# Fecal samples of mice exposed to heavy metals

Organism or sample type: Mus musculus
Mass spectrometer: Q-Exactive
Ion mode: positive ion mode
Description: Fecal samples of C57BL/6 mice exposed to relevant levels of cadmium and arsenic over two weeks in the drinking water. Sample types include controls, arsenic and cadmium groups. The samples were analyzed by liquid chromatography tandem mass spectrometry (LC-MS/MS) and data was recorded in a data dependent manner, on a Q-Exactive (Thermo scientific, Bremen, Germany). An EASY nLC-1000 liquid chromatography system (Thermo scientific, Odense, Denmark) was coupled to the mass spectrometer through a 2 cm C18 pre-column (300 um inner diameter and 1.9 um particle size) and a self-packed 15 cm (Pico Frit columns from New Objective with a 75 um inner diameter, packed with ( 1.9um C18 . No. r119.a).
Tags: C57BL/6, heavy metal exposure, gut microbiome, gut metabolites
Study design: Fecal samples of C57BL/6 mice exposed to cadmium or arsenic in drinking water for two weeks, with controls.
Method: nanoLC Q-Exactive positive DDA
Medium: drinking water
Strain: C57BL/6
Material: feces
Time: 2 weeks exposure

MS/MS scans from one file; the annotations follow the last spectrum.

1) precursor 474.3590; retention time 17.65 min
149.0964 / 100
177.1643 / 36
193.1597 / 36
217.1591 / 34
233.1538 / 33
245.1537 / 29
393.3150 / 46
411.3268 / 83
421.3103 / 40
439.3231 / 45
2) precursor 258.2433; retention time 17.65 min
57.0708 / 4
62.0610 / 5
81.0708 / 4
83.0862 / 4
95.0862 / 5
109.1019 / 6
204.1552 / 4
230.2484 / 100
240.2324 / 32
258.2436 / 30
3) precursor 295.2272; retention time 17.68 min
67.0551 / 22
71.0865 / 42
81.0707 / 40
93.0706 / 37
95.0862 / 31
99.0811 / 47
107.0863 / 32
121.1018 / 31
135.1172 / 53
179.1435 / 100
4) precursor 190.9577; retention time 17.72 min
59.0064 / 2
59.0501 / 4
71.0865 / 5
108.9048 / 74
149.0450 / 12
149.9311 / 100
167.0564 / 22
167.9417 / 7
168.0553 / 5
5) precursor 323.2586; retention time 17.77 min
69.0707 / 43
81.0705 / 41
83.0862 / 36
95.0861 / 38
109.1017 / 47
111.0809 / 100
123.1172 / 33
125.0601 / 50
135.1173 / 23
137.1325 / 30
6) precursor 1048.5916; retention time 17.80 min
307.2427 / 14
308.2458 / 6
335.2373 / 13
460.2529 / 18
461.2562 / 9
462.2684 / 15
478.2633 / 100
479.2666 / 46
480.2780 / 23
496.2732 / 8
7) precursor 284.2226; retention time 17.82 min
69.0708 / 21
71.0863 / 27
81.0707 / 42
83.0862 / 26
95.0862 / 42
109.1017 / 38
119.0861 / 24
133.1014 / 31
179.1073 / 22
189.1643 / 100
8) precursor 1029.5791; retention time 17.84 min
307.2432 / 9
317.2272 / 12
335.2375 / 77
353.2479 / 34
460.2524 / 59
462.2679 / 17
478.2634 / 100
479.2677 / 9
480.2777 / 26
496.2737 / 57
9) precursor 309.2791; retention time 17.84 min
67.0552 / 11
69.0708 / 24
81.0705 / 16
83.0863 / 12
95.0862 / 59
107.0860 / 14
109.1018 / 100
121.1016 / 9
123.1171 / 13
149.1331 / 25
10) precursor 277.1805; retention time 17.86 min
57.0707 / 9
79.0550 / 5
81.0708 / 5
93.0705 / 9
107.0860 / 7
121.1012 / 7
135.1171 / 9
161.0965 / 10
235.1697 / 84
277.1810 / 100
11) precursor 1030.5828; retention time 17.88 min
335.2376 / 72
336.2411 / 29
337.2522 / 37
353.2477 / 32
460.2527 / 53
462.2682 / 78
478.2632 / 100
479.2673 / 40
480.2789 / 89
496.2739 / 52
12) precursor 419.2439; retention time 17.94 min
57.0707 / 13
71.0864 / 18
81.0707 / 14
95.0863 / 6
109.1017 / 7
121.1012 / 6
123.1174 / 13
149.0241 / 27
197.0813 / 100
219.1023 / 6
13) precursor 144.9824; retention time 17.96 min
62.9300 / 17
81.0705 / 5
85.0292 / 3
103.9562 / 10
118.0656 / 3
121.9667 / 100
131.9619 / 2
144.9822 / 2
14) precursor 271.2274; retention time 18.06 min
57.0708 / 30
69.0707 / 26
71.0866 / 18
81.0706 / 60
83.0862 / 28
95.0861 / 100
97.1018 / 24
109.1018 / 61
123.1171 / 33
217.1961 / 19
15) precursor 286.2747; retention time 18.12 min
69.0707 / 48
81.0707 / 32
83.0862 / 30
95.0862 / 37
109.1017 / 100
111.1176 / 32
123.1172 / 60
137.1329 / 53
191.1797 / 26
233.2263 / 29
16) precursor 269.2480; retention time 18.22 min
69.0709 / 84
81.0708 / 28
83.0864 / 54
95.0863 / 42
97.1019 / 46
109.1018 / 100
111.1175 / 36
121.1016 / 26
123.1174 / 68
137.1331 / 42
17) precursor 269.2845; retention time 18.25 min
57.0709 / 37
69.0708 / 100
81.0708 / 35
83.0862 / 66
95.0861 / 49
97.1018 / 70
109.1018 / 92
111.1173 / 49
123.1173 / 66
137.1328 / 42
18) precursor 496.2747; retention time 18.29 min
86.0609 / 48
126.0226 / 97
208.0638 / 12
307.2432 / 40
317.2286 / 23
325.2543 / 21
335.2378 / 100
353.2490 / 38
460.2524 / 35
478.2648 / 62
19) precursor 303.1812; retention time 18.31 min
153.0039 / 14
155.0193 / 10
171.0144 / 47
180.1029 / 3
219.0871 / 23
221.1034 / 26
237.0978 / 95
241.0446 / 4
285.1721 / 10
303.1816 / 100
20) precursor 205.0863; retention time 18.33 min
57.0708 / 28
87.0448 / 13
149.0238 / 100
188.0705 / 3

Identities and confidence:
1 (474.3590): Ion C29H48NO4+, likely [M+NH4]+ of C29H44O4; structure open.
Peak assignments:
149.0964 C10H13O+
177.1643 C13H21+
193.1597 C13H21O+
217.1591 C15H21O+
233.1538 C15H21O2+
245.1537 C16H21O2+
411.3268 C28H43O2+ (CH5NO2 lost)
421.3103 C29H41O2+ (2 H2O + NH3 lost)
439.3231 C29H43O3+ (H2O + NH3 lost)
Chance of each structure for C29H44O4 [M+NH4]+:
CC(C)=CCCC1=C2C(CC3(C)C2CC(O)C2C4(C)CCC(O)C(C)C4CCC23C)OC1=O 0.06
30-Norhederagenin, C=C1CCC2(C(=O)O)CCC3(C)C(=CCC4C5(C)CCC(O)C(C)(CO)C5CCC43C)C2C1 0.03
CC1CCCC2(C(=O)O)CCC3(C)C(=CCC4C5(C)CC(=O)C(O)C(C)(C)C5CCC43C)C12 0.03
something else 0.88
2 (258.2433): The ion is C15H32NO2+.
Peak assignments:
57.0708 C4H9+
62.0610 C2H8NO+
81.0708 C6H9+
83.0862 C6H11+
95.0862 C7H11+
109.1019 C8H13+
230.2484 C14H32NO+ (CO lost)
240.2324 C15H30NO+ (H2O lost)
258.2436 C15H32NO2+ (precursor)
3 (295.2272): FA 18:3;O, C18H30O3, [M+H]+ (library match). Class: fatty acid.
Peak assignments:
67.0551 C5H7+
71.0865 C5H11+
81.0707 C6H9+
93.0706 C7H9+
95.0862 C7H11+
99.0811 C6H11O+
107.0863 C8H11+
121.1018 C9H13+
135.1172 C10H15+
179.1435 C12H19O+
4 (190.9577): Unknown.
5 (323.2586): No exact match. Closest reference: FA 18:1 ([M+H-H2O]+ 265.2526), shifted by +58.0055 (+C2H2O2). Ion formula C20H35O3+. Treat the relationship as a lead only.
Peak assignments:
69.0707 C5H9+
81.0705 C6H9+
83.0862 C6H11+
95.0861 C7H11+
109.1017 C8H13+
111.0809 C7H11O+
123.1172 C9H15+
125.0601 C7H9O2+
135.1173 C10H15+
137.1325 C10H17+
6 (1048.5916): No confident match or formula.
7 (284.2226): Ion C16H30NO3+, likely [M+NH4]+ of C16H26O3; structure open.
Peak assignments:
69.0708 C5H9+
71.0863 C5H11+
81.0707 C6H9+
83.0862 C6H11+
95.0862 C7H11+
109.1017 C8H13+
119.0861 C9H11+
133.1014 C10H13+
189.1643 C14H21+ (C2H9NO3 lost)
8 (1029.5791): Unknown.
9 (309.2791): The ion is C20H37O2+.
Peak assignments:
67.0552 C5H7+
69.0708 C5H9+
81.0705 C6H9+
83.0863 C6H11+
95.0862 C7H11+
107.0860 C8H11+
109.1018 C8H13+
121.1016 C9H13+
123.1171 C9H15+
149.1331 C11H17+
10 (277.1805): The ion is C17H25O3+.
Peak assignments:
57.0707 C4H9+
79.0550 C6H7+
81.0708 C6H9+
93.0705 C7H9+
107.0860 C8H11+
121.1012 C9H13+
135.1171 C10H15+
161.0965 C11H13O+
235.1697 C15H23O2+ (C2H2O lost)
277.1810 C17H25O3+ (precursor)
11 (1030.5828): Unassigned.
12 (419.2439): The ion is C24H35O6+.
Peak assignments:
57.0707 C4H9+
71.0864 C5H11+
81.0707 C6H9+
95.0863 C7H11+
109.1017 C8H13+
121.1012 C9H13+
123.1174 C9H15+
149.0241 C8H5O3+
197.0813 C10H13O4+
219.1023 C13H15O3+
13 (144.9824): Not annotated.
14 (271.2274): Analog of 8-hydroxy-8-(3-octyloxiran-2-yl)octanoic acid (CCCCCCCCC1OC1C(O)CCCCCCC(=O)O); mass difference -44.0262, -C2H4O. Likely C16H30O3, observed as [M+H]+. Treat the relationship as a lead only.
Peak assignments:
57.0708 C4H9+
69.0707 C5H9+
71.0866 C5H11+
81.0706 C6H9+
83.0862 C6H11+
95.0861 C7H11+
97.1018 C7H13+
109.1018 C8H13+
123.1171 C9H15+
217.1961 C16H25+ (3 H2O lost)
15 (286.2747): Ion C17H36NO2+, likely [M+NH4]+ of C17H32O2; structure open.
Peak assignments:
69.0707 C5H9+
81.0707 C6H9+
83.0862 C6H11+
95.0862 C7H11+
109.1017 C8H13+
111.1176 C8H15+
123.1172 C9H15+
137.1329 C10H17+
191.1797 C14H23+ (C3H13NO2 lost)
16 (269.2480): Ion C17H33O2+, likely [M+H]+ of C17H32O2; structure open.
Peak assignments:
69.0709 C5H9+
81.0708 C6H9+
83.0864 C6H11+
95.0863 C7H11+
97.1019 C7H13+
109.1018 C8H13+
111.1175 C8H15+
121.1016 C9H13+
123.1174 C9H15+
137.1331 C10H17+
Chance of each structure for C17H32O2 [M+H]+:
CC(O)CC1C(C)(O)CCC2C(C)(C)CCCC21C 0.16
something else 0.84
17 (269.2845): Ion C18H37O+, likely [M+H]+ of C18H36O; structure open.
Peak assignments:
57.0709 C4H9+
69.0708 C5H9+
81.0708 C6H9+
83.0862 C6H11+
95.0861 C7H11+
97.1018 C7H13+
109.1018 C8H13+
111.1173 C8H15+
123.1173 C9H15+
137.1328 C10H17+
18 (496.2747): The ion is C26H42NO6S+. Class: Steroids and steroid derivatives.
Peak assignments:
86.0609 C4H8NO+
126.0226 C2H8NO3S+
208.0638 C7H14NO4S+
307.2432 C23H31+
317.2286 C24H29+
325.2543 C23H33O+
335.2378 C24H31O+
353.2490 C24H33O2+
460.2524 C26H38NO4S+ (2 H2O lost)
478.2648 C26H40NO5S+ (H2O lost)
19 (303.1812): No confident match or formula.
20 (205.0863): The ion is C12H13O3+.
Peak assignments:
57.0708 C4H9+
87.0448 C4H7O2+
149.0238 C8H5O3+ (C4H8 lost)
